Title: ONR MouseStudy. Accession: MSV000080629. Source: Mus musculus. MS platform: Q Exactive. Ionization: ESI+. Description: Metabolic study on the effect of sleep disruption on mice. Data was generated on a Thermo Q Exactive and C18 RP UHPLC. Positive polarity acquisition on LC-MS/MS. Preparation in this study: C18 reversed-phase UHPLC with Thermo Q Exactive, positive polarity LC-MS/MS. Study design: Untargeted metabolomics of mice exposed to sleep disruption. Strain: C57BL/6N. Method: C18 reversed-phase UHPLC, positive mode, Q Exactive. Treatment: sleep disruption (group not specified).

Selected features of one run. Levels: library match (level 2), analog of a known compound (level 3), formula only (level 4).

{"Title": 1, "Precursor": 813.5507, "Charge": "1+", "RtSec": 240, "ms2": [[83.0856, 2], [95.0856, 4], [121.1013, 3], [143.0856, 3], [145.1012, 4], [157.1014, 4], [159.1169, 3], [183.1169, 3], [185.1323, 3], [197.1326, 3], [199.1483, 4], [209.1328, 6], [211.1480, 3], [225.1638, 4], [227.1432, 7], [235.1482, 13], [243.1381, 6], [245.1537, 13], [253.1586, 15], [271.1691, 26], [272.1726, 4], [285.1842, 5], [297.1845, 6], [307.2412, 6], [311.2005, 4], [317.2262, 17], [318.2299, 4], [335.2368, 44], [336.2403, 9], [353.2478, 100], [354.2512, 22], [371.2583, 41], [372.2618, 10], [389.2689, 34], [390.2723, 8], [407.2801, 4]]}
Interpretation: Peaks explained: 353.2478 C24H33O2+, 335.2368 C24H31O+. Composition C48H77O10+; not identified further. Confidence 1.00.

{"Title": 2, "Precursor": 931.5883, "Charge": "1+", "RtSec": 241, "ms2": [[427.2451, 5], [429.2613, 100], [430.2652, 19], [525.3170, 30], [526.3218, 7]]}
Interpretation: Unassigned.

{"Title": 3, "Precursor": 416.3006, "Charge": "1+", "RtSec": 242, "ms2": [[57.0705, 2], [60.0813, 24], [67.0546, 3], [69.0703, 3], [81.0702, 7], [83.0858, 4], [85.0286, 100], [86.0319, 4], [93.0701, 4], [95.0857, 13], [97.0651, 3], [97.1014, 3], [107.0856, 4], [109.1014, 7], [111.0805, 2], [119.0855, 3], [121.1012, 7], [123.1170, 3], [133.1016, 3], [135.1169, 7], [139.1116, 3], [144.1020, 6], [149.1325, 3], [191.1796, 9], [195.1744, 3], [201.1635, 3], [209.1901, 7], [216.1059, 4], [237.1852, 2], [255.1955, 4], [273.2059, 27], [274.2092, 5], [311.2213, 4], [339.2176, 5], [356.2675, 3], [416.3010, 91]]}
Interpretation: Level 3: CAR 15:1;O2 | C22H41NO6 | [M+H]+.

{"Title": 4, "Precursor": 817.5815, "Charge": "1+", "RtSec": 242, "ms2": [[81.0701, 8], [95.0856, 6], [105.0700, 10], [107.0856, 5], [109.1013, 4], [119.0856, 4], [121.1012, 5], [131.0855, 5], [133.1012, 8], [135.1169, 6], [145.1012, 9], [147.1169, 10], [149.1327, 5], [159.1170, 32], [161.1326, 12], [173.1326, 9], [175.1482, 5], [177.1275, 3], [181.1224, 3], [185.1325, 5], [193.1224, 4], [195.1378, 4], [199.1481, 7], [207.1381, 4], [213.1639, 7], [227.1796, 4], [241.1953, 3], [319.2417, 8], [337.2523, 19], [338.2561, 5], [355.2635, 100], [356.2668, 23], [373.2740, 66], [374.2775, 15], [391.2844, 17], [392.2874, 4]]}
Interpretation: Fragments: 373.2740 C24H37O3+, 355.2635 C24H35O2+, 337.2523 C24H33O+, 159.1170 C12H15+. Composition C48H81O10+; not identified further. Confidence 1.00.
Chance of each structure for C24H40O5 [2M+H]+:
  Muricholic acid, CC(CCC(=O)O)C1CCC2C3C(O)C(O)C4CC(O)CCC4(C)C3CCC12C: 30%
  not listed: 70%

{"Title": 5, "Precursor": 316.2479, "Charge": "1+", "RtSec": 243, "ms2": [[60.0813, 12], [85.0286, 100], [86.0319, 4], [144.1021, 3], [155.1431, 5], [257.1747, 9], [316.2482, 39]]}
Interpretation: Main product ions: 85.0286 C4H5O2+, 60.0813 C3H10N+. [M+H]+ of CAR 10:0, C17H33NO4; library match, given at the level the spectrum supports.
